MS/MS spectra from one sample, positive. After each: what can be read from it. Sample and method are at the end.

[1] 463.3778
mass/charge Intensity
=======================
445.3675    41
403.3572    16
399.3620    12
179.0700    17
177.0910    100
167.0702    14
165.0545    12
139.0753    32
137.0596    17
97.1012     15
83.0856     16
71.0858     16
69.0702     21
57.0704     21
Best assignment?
Composition C29H51O4+; not identified further. tR 509 s.
Assigned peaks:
m/z 445.3675 C29H49O3+ (loss of H2O)
m/z 403.3572 C27H47O2+ (loss of C2H4O2)
m/z 399.3620 C28H47O+ (loss of CH2O2 + H2O)
m/z 179.0700 C10H11O3+
m/z 177.0910 C11H13O2+
m/z 167.0702 C9H11O3+
m/z 165.0545 C9H9O3+
m/z 139.0753 C8H11O2+
m/z 137.0596 C8H9O2+
m/z 97.1012 C7H13+
m/z 83.0856 C6H11+
m/z 71.0858 C5H11+
m/z 69.0702 C5H9+
m/z 57.0704 C4H9+

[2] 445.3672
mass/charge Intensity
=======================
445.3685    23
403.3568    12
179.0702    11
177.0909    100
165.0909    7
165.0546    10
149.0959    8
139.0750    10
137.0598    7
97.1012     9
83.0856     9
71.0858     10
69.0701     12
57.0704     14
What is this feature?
Composition C29H49O3+; not identified further. tR 510 s.
Assigned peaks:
m/z 445.3685 precursor
m/z 403.3568 C27H47O2+ (loss of C2H2O)
m/z 179.0702 C10H11O3+
m/z 177.0909 C11H13O2+
m/z 165.0909 C10H13O2+
m/z 165.0546 C9H9O3+
m/z 149.0959 C10H13O+
m/z 139.0750 C8H11O2+
m/z 137.0598 C8H9O2+
m/z 97.1012 C7H13+
m/z 83.0856 C6H11+
m/z 71.0858 C5H11+
m/z 69.0701 C5H9+
m/z 57.0704 C4H9+

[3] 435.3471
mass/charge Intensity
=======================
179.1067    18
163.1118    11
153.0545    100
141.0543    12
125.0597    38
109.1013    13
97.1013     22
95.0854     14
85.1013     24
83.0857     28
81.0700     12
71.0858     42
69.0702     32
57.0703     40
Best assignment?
Composition C27H47O4+; not identified further. tR 511 s.
Assigned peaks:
m/z 179.1067 C11H15O2+
m/z 163.1118 C11H15O+
m/z 153.0545 C8H9O3+
m/z 141.0543 C7H9O3+
m/z 125.0597 C7H9O2+
m/z 109.1013 C8H13+
m/z 97.1013 C7H13+
m/z 95.0854 C7H11+
m/z 85.1013 C6H13+
m/z 83.0857 C6H11+
m/z 81.0700 C6H9+
m/z 71.0858 C5H11+
m/z 69.0702 C5H9+
m/z 57.0703 C4H9+

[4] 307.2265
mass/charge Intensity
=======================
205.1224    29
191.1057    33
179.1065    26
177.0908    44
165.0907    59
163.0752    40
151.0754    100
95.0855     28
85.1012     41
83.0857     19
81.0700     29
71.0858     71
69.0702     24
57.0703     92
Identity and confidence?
Best ion formula, uncertain: C19H31O3+. tR 515 s.
Assigned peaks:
m/z 205.1224 C13H17O2+ (loss of C6H14O)
m/z 191.1057 C12H15O2+ (loss of C7H16O)
m/z 179.1065 C11H15O2+ (loss of C8H16O)
m/z 177.0908 C11H13O2+ (loss of C8H18O)
m/z 165.0907 C10H13O2+ (loss of C9H18O)
m/z 163.0752 C10H11O2+ (loss of C9H20O)
m/z 151.0754 C9H11O2+ (loss of C10H20O)
m/z 95.0855 C7H11+
m/z 85.1012 C6H13+
m/z 83.0857 C6H11+
m/z 81.0700 C6H9+
m/z 71.0858 C5H11+
m/z 69.0702 C5H9+
m/z 57.0703 C4H9+

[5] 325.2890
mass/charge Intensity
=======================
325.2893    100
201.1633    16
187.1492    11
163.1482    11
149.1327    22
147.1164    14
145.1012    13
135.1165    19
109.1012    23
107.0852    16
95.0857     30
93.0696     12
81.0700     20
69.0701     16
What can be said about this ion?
Composition C24H37+; not identified further. tR 519 s.
Assigned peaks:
m/z 325.2893 precursor
m/z 201.1633 C15H21+ (loss of C9H16)
m/z 163.1482 C12H19+ (loss of C12H18)
m/z 149.1327 C11H17+ (loss of C13H20)
m/z 147.1164 C11H15+ (loss of C13H22)
m/z 145.1012 C11H13+ (loss of C13H24)
m/z 135.1165 C10H15+ (loss of C14H22)
m/z 109.1012 C8H13+
m/z 107.0852 C8H11+
m/z 95.0857 C7H11+
m/z 93.0696 C7H9+
m/z 81.0700 C6H9+
m/z 69.0701 C5H9+

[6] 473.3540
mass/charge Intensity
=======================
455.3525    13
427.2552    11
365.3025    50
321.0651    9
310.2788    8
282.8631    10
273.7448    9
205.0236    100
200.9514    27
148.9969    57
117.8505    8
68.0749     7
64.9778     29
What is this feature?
Unassigned. tR 532 s.

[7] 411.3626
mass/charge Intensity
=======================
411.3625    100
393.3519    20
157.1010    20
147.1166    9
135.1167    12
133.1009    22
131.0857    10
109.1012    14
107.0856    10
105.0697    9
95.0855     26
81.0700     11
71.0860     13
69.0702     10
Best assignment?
Composition C29H47O+; not identified further. tR 535 s.
Assigned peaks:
m/z 411.3625 precursor
m/z 393.3519 C29H45+ (loss of H2O)
m/z 157.1010 C12H13+
m/z 147.1166 C11H15+
m/z 135.1167 C10H15+
m/z 133.1009 C10H13+
m/z 131.0857 C10H11+
m/z 109.1012 C8H13+
m/z 107.0856 C8H11+
m/z 105.0697 C8H9+
m/z 95.0855 C7H11+
m/z 81.0700 C6H9+
m/z 71.0860 C5H11+
m/z 69.0702 C5H9+

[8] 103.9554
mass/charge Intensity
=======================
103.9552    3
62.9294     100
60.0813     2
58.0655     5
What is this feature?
No annotation. tR 548 s.

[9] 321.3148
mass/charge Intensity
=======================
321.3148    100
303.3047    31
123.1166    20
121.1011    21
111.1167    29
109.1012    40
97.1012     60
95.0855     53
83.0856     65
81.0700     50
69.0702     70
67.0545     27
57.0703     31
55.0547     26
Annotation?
Composition C22H41O+; not identified further. tR 550 s.
Assigned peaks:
m/z 321.3148 precursor
m/z 303.3047 C22H39+ (loss of H2O)
m/z 123.1166 C9H15+ (loss of C13H26O)
m/z 121.1011 C9H13+
m/z 111.1167 C8H15+
m/z 109.1012 C8H13+
m/z 97.1012 C7H13+
m/z 95.0855 C7H11+
m/z 83.0856 C6H11+
m/z 81.0700 C6H9+
m/z 69.0702 C5H9+
m/z 67.0545 C5H7+
m/z 57.0703 C4H9+
m/z 55.0547 C4H7+

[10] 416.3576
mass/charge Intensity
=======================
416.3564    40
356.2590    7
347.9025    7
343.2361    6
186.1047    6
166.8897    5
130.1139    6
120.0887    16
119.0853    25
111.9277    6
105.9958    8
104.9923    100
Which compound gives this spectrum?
Unknown. tR 554 s.

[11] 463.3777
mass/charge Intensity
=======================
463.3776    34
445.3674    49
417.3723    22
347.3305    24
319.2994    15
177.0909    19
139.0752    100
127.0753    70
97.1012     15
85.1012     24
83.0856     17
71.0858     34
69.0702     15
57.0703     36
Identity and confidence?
Composition C29H51O4+; not identified further. tR 555 s.
Assigned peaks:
m/z 463.3776 precursor
m/z 445.3674 C29H49O3+ (loss of H2O)
m/z 417.3723 C28H49O2+ (loss of CH2O2)
m/z 347.3305 C24H43O+ (loss of C5H8O3)
m/z 319.2994 C22H39O+ (loss of C7H12O3)
m/z 177.0909 C11H13O2+
m/z 139.0752 C8H11O2+
m/z 127.0753 C7H11O2+
m/z 97.1012 C7H13+
m/z 85.1012 C6H13+
m/z 83.0856 C6H11+
m/z 71.0858 C5H11+
m/z 69.0702 C5H9+
m/z 57.0703 C4H9+

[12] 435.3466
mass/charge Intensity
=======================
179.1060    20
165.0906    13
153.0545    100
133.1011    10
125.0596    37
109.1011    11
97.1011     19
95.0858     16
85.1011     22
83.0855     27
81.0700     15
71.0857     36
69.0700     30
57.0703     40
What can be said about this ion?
Composition C27H47O4+; not identified further. tR 557 s.
Assigned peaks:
m/z 179.1060 C11H15O2+
m/z 165.0906 C10H13O2+
m/z 153.0545 C8H9O3+
m/z 133.1011 C10H13+
m/z 125.0596 C7H9O2+
m/z 109.1011 C8H13+
m/z 97.1011 C7H13+
m/z 95.0858 C7H11+
m/z 85.1011 C6H13+
m/z 83.0855 C6H11+
m/z 81.0700 C6H9+
m/z 71.0857 C5H11+
m/z 69.0700 C5H9+
m/z 57.0703 C4H9+

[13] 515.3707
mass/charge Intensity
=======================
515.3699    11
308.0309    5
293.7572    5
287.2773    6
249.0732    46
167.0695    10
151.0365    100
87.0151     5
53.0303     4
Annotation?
Unknown. tR 577 s.

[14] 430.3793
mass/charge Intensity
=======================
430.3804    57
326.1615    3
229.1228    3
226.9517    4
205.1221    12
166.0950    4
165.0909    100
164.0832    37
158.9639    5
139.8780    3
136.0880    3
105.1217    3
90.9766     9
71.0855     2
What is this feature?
Unassigned. tR 607 s.

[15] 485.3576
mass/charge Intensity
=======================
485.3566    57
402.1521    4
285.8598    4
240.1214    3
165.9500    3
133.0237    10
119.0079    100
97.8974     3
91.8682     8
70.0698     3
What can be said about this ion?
No confident match or formula. tR 611 s.

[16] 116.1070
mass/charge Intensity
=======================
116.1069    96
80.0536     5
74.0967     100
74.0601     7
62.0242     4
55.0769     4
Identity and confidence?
Composition C6H14NO+; not identified further. tR 618 s.
Assigned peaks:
m/z 116.1069 precursor
m/z 74.0967 C4H12N+ (loss of C2H2O)
m/z 74.0601 C3H8NO+ (loss of C3H6)

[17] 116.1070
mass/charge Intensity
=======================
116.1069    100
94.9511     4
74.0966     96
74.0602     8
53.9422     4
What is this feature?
Composition C6H14NO+; not identified further. Likely class: Carboxylic acids and derivatives. tR 643 s.
Assigned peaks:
m/z 116.1069 precursor
m/z 74.0966 C4H12N+ (loss of C2H2O)
m/z 74.0602 C3H8NO+ (loss of C3H6)

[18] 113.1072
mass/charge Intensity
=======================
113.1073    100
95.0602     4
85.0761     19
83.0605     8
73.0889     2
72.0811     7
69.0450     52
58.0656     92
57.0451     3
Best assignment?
C6H13N2+; most likely C6H12N2 as [M+H]+. No structure assigned. tR 704 s.
Chance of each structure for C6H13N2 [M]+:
cyanomethyl-ethyl-dimethylazanium, CC[N+](C)(C)CC#N, p=0.15
something else, p=0.85
Assigned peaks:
m/z 113.1073 precursor
m/z 85.0761 C4H9N2+ (loss of C2H4)
m/z 83.0605 C4H7N2+ (loss of C2H6)
m/z 72.0811 C4H10N+ (loss of C2H3N)
m/z 69.0450 C3H5N2+ (loss of C3H8)
m/z 58.0656 C3H8N+ (loss of C3H5N)

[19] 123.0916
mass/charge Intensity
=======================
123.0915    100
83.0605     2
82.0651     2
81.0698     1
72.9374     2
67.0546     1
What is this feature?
Composition C7H11N2+; not identified further. tR 704 s.
Assigned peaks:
m/z 123.0915 precursor
m/z 83.0605 C4H7N2+ (loss of C3H4)
m/z 82.0651 C5H8N+ (loss of C2H3N)
m/z 81.0698 C6H9+ (loss of CH2N2)
m/z 67.0546 C5H7+ (loss of C2H4N2)

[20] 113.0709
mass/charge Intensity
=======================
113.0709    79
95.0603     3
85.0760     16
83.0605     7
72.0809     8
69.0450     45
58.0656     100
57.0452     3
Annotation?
Composition C5H9N2O+; not identified further. tR 705 s.
Assigned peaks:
m/z 113.0709 precursor
m/z 85.0760 C4H9N2+ (loss of CO)
m/z 83.0605 C4H7N2+ (loss of CH2O)
m/z 69.0450 C3H5N2+ (loss of C2H4O)
m/z 58.0656 C3H8N+ (loss of C2HNO)

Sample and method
Source given for the study: environmental samples
Mass spectrometer: Q Exactive
Method: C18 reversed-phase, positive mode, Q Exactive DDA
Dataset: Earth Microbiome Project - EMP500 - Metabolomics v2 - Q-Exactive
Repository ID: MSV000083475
